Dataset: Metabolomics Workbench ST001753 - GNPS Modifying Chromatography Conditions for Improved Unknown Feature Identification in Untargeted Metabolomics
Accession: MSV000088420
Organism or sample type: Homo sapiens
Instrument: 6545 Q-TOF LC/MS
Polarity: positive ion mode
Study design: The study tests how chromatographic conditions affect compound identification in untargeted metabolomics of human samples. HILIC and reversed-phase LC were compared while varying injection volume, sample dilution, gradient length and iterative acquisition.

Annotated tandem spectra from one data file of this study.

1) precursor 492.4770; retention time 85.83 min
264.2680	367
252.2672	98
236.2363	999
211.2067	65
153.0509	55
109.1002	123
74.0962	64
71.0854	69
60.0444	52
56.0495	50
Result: Cer 32:1;O2, C32H63NO3, [M+H-H2O]+; ceramide by its class-specific fragments.
Peak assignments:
56.0495 C3H6N+
60.0444 C2H6NO+
71.0854 C5H11+
74.0962 C4H12N+
109.1002 C8H13+
236.2363 C16H30N+
252.2672 C17H34N+
264.2680 C18H34N+

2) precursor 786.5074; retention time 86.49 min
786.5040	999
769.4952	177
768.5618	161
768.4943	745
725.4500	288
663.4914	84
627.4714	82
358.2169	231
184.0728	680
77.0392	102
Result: Precursor ion composition C45H73NO8P+; no structure assigned.
Peak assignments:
77.0392 C6H5+
184.0728 C5H15NO4P+
358.2169 C25H28NO+
663.4914 C43H68O3P+ (loss of C2H5NO5)
725.4500 C43H66O7P+ (loss of C2H7NO)
768.4943 C45H71NO7P+ (loss of H2O)
786.5040 C45H73NO8P+ precursor

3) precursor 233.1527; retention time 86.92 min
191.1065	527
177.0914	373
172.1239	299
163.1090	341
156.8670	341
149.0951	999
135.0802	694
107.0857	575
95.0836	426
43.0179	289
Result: The ion is C15H21O2+.
Ranked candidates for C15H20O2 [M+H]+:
Isoomphadione, CC1C(=O)C=C2C1CC(C)(C)C(=O)C1CC21C 0.13
something else 0.87
Peak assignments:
43.0179 C2H3O+ (loss of C13H18O)
107.0857 C8H11+ (loss of C7H10O2)
135.0802 C9H11O+ (loss of C6H10O)
149.0951 C10H13O+ (loss of C5H8O)
172.1239 C13H16+•
177.0914 C11H13O2+ (loss of C4H8)
191.1065 C12H15O2+ (loss of C3H6)

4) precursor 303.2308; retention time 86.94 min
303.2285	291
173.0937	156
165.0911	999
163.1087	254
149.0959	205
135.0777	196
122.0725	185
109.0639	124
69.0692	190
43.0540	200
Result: The ion is C20H31O2+.
Peak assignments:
43.0540 C3H7+
69.0692 C5H9+
109.0639 C7H9O+ (loss of C13H22O)
122.0725 C8H10O+•
149.0959 C10H13O+ (loss of C10H18O)
165.0911 C10H13O2+ (loss of C10H18)
303.2285 C20H31O2+ precursor

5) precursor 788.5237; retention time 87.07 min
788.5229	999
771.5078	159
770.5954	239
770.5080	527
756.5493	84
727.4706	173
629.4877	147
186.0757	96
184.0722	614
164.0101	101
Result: Precursor ion composition C45H75NO8P+; no structure assigned.
Peak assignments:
164.0101 C4H7NO4P+
184.0722 C5H15NO4P+
629.4877 C36H70O6P+ (loss of C9H5NO2)
727.4706 C43H68O7P+ (loss of C2H7NO)
770.5080 C45H73NO7P+ (loss of H2O)
788.5229 C45H75NO8P+ precursor

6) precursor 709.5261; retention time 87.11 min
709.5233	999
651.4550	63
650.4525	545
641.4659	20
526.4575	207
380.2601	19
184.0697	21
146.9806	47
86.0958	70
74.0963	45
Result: [M+Na]+ of SM 33:2;O2, C38H75N2O6P.
Peak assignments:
74.0963 C4H12N+
86.0958 C5H12N+
526.4575 C33H61NNaO2+ (loss of C5H14NO4P)
650.4525 C35H66NNaO6P+ (loss of C3H9N)
709.5233 C38H75N2NaO6P+ precursor

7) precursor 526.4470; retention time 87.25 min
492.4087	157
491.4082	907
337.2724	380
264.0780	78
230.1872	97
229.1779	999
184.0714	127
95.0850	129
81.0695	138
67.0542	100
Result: Head-group and chain ions give diacylglycerol: DG 10:0_18:2, C31H56O5, [M+NH4]+.
Peak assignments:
67.0542 C5H7+
81.0695 C6H9+
95.0850 C7H11+
337.2724 C21H37O3+ (loss of C10H23NO2)
491.4082 C31H55O4+ (loss of H2O + NH3)

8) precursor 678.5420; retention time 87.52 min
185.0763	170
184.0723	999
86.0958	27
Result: Likely formula C37H76NO7P ([M+H]+, ion C37H77NO7P+). Class: Glycerophospholipids.
Peak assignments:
184.0723 C5H15NO4P+

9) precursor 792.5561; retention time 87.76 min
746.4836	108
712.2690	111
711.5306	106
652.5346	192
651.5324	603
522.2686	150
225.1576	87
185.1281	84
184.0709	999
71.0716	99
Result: Level 4: C45H79NO8P+.
Peak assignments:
711.5306 C41H76O7P+ (loss of C4H3NO)
746.4836 C43H71O8P+•

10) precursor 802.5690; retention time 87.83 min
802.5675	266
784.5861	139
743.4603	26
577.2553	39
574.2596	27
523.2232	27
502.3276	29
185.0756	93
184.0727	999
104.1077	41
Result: Formula only (level 4): ion C47H81NO7P+; adduct uncertain.
Peak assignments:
104.1077 C5H14NO+
184.0727 C5H15NO4P+
802.5675 C47H81NO7P+ precursor

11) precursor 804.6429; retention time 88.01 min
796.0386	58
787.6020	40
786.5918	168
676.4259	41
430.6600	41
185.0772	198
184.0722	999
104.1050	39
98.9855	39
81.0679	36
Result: phosphatidylcholine; PC 37:0; C45H90NO8P; [M+H]+.
Peak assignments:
184.0722 C5H15NO4P+

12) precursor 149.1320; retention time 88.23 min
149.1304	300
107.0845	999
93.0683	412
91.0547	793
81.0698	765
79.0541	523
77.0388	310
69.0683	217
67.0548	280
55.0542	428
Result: The ion is C11H17+.
Peak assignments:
55.0542 C4H7+ (loss of C7H10)
67.0548 C5H7+ (loss of C6H10)
77.0388 C6H5+ (loss of C5H12)
79.0541 C6H7+ (loss of C5H10)
81.0698 C6H9+ (loss of C5H8)
91.0547 C7H7+ (loss of C4H10)
107.0845 C8H11+ (loss of C3H6)

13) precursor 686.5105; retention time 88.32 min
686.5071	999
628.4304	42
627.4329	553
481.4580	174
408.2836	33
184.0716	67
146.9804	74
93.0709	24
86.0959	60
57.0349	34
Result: Likely formula C36H74NO7P ([M+Na]+, ion C36H74NNaO7P+).
Peak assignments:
86.0959 C5H12N+
627.4329 C33H65NaO7P+ (loss of C3H9N)
628.4304 C32H64NNaO7P+ (loss of C4H10)
686.5071 C36H74NNaO7P+ precursor

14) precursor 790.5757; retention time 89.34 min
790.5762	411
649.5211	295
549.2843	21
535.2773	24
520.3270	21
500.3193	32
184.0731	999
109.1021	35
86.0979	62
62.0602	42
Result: Level 3: PC O-38:7 | C46H80NO7P | [M+H]+.
Peak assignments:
62.0602 C2H8NO+
184.0731 C5H15NO4P+
649.5211 C43H69O4+ (loss of C3H12NO3P)
790.5762 C46H81NO7P+ precursor

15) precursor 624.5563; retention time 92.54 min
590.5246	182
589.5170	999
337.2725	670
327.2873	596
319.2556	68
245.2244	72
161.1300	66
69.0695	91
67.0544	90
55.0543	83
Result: diacylglycerol; DG 17:0_18:2; C38H70O5; [M+NH4]+.
Peak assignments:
55.0543 C4H7+
67.0544 C5H7+
69.0695 C5H9+
327.2873 C20H39O3+
337.2725 C21H37O3+
589.5170 C38H69O4+ (loss of H2O + NH3)
590.5246 C38H70O4+•

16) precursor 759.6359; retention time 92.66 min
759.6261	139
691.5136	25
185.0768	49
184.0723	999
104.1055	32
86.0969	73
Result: Level 3: SM 38:1;O2 | C43H87N2O6P | [M+H]+.
Peak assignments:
86.0969 C5H12N+
184.0723 C5H15NO4P+

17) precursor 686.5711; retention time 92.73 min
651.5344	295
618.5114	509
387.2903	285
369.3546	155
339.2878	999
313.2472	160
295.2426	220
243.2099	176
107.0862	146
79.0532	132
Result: The ion is C43H76NO5+. Class: Glycerolipids.
Peak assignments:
79.0532 C6H7+
107.0862 C8H11+
243.2099 C18H27+
295.2426 C22H31+
339.2878 C21H39O3+
387.2903 C25H39O3+
618.5114 C38H68NO5+ (loss of C5H8)
651.5344 C43H71O4+ (loss of H2O + NH3)

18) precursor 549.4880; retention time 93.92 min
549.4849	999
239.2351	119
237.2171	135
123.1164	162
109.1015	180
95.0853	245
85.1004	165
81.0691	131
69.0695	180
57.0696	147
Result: The ion is C35H65O4+. Class: Glycerolipids.
Peak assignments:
57.0696 C4H9+
69.0695 C5H9+
81.0691 C6H9+
85.1004 C6H13+
95.0853 C7H11+
109.1015 C8H13+
123.1164 C9H15+
549.4849 C35H65O4+ precursor

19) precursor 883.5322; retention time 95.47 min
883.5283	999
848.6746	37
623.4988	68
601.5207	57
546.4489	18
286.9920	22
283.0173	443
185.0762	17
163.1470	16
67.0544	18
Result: Likely formula C45H81O13P ([M+Na]+, ion C45H81NaO13P+).
Peak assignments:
67.0544 C5H7+
283.0173 C6H13NaO9P+
286.9920 C8H9NaO8P+
601.5207 C39H69O4+
883.5283 C45H81NaO13P+ precursor

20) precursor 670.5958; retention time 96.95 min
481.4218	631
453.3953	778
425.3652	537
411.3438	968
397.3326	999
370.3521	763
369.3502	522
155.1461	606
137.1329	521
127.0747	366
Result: Lipid: TG 37:0 (C40H76O6, [M+NH4]+).
Peak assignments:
127.0747 C7H11O2+
137.1329 C10H17+
397.3326 C24H45O4+
453.3953 C28H53O4+

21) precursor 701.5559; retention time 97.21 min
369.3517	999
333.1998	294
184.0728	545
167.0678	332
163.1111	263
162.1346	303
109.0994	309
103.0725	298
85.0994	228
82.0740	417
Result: SM 34:2;O2, C39H77N2O6P, [M+H]+; sphingomyelin by its class-specific fragments.
Peak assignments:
163.1111 C11H15O+
184.0728 C5H15NO4P+
369.3517 C27H45+

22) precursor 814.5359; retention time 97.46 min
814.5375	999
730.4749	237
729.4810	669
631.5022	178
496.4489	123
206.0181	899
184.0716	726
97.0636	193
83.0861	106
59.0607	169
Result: The ion is best explained as C47H77NO8P+.
Peak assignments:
83.0861 C6H11+
496.4489 C34H58NO+
729.4810 C43H70O7P+ (loss of C4H7NO)
730.4749 C46H67O5P+•
814.5375 C47H77NO8P+ precursor

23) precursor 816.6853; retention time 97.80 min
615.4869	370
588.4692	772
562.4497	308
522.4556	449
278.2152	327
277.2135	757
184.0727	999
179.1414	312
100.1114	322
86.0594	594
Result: Level 3: PC O-39:1 | C47H94NO7P | [M+H]+.
Peak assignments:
86.0594 C4H8NO+
100.1114 C6H14N+
184.0727 C5H15NO4P+

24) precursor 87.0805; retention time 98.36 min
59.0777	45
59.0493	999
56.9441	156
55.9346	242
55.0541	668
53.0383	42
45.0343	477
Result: Likely formula C5H10O ([M+H]+, ion C5H11O+).
Ranked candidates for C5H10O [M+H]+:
2-Pentanone, CCCC(C)=O 0.26
2-methylbutanal, CCC(C)C=O 0.05
Pentanal, CCCCC=O 0.04
something else 0.65
Peak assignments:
45.0343 C2H5O+ (loss of C3H6)
53.0383 C4H5+ (loss of CH6O)
55.0541 C4H7+ (loss of CH4O)
59.0493 C3H7O+ (loss of C2H4)

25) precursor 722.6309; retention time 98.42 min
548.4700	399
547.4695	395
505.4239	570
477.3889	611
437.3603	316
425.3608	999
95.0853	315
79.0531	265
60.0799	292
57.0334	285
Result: Precursor ion composition C44H84NO6+; no structure assigned.
Peak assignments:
57.0334 C3H5O+
60.0799 C3H10N+
95.0853 C7H11+
425.3608 C26H49O4+
437.3603 C27H49O4+
505.4239 C32H57O4+
547.4695 C35H63O4+ (loss of C9H21NO2)

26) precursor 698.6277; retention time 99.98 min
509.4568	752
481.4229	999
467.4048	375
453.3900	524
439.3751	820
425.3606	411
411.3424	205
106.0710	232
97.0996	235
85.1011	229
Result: [M+NH4]+ of TG 39:0, C42H80O6 (rule-based lipid annotation).
Peak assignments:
85.1011 C6H13+
425.3606 C26H49O4+
481.4229 C30H57O4+
509.4568 C32H61O4+ (loss of C10H23NO2)

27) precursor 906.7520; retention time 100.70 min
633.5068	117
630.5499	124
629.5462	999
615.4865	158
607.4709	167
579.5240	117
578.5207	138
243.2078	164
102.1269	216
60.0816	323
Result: The ion is C58H100NO6+.
Peak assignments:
607.4709 C40H63O4+
615.4865 C38H65NO5+•
629.5462 C41H73O4+
633.5068 C39H69O6+

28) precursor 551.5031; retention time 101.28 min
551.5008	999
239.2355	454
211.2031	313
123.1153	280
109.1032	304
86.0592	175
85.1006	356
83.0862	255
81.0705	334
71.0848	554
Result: The ion is C35H67O4+. Class: Glycerolipids.
Peak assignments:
71.0848 C5H11+
81.0705 C6H9+
83.0862 C6H11+
85.1006 C6H13+
239.2355 C16H31O+
551.5008 C35H67O4+ precursor

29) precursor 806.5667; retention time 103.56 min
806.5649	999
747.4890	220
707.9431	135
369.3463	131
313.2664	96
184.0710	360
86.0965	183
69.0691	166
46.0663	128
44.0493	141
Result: The ion is C44H82NNaO8P+. This ion alone may not settle the call.
Peak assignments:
44.0493 C2H6N+
69.0691 C5H9+
86.0965 C5H12N+
747.4890 C41H73NaO8P+ (loss of C3H9N)
806.5649 C44H82NNaO8P+ precursor

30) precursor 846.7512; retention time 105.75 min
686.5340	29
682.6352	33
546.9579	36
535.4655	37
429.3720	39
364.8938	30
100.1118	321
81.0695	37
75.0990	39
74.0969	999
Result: The ion is C53H100NO6+.

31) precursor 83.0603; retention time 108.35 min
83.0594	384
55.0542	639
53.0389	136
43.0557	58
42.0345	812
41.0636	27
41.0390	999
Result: The ion is C4H7N2+.
Peak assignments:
41.0390 C3H5+ (loss of CH2N2)
42.0345 C2H4N+ (loss of C2H3N)
83.0594 C4H7N2+ precursor

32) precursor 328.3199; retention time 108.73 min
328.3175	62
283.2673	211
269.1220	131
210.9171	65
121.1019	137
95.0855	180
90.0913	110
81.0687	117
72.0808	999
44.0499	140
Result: The ion is C20H42NO2+.
Ranked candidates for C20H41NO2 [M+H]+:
2-(dimethylamino)ethyl hexadecanoate, CCCCCCCCCCCCCCCC(=O)OCCN(C)C 0.38
N-(3-hydroxybutyl)hexadecanamide, CCCCCCCCCCCCCCCC(=O)NCCC(C)O 0.05
something else 0.57
Peak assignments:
44.0499 C2H6N+
72.0808 C4H10N+
90.0913 C4H12NO+
95.0855 C7H11+
121.1019 C9H13+
328.3175 C20H42NO2+ precursor

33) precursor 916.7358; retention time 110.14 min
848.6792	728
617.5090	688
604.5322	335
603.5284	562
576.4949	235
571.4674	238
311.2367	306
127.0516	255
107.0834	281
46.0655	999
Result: The ion is C59H98NO6+. Class: Glycerolipids.
Peak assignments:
311.2367 C22H31O+
576.4949 C36H66NO4+
604.5322 C38H70NO4+
848.6792 C54H90NO6+ (loss of C5H8)

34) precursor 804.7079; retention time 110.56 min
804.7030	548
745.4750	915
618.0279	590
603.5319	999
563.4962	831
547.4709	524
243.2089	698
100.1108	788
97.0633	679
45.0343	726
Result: The ion is best explained as C50H94NO6+.
Peak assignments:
45.0343 C2H5O+
547.4709 C35H63O4+
603.5319 C39H71O4+
804.7030 C50H94NO6+ precursor

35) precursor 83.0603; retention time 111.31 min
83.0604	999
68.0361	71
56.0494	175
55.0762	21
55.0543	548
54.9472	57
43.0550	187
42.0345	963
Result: The ion is C4H7N2+.
Peak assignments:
42.0345 C2H4N+ (loss of C2H3N)
43.0550 C3H7+ (loss of CN2)
56.0494 C3H6N+ (loss of HCN)
83.0604 C4H7N2+ precursor

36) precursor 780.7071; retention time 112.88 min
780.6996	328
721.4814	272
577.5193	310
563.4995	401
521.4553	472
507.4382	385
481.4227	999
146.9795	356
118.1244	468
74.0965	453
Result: The ion is C48H94NO6+.
Peak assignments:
481.4227 C30H57O4+
507.4382 C32H59O4+
521.4553 C33H61O4+
577.5193 C37H69O4+
780.6996 C48H94NO6+ precursor

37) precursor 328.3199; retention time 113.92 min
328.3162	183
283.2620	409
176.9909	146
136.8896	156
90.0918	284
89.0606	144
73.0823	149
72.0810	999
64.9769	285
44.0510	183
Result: The ion is C20H42NO2+.
Peak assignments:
72.0810 C4H10N+
90.0918 C4H12NO+
283.2620 C18H35O2+ (loss of C2H7N)

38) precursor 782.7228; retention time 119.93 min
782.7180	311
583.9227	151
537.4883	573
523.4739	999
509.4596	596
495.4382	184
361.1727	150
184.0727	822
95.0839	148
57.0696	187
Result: [M+NH4]+ of TG 45:0, C48H92O6 (rule-based lipid annotation). Only the total of carbons and double bonds is known.
Peak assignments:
57.0696 C4H9+
495.4382 C31H59O4+
523.4739 C33H63O4+
537.4883 C34H65O4+
782.7180 C48H96NO6+ precursor

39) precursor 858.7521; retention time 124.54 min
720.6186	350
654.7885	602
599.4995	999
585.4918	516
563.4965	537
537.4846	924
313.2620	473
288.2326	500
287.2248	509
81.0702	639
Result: The ion is C54H100NO6+. Class: Glycerolipids.
Peak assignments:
81.0702 C6H9+
287.2248 C19H29NO+•
288.2326 C19H30NO+
537.4846 C34H65O4+
599.4995 C39H67O4+

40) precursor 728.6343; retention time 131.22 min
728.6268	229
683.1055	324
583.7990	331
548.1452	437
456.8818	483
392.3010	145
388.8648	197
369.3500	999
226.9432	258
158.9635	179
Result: Level 3: CE 23:6 | C50H78O2 | [M+NH4]+.
Peak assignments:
369.3500 C27H45+
728.6268 C50H82NO2+ precursor

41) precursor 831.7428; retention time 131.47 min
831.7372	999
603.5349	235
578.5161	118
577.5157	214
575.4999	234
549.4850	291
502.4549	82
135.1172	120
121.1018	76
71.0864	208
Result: Ion formula probably C53H99O6+.
Peak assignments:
71.0864 C5H11+
121.1018 C9H13+
135.1172 C10H15+
549.4850 C35H65O4+
575.4999 C37H67O4+
577.5157 C37H69O4+
603.5349 C39H71O4+
831.7372 C53H99O6+ precursor
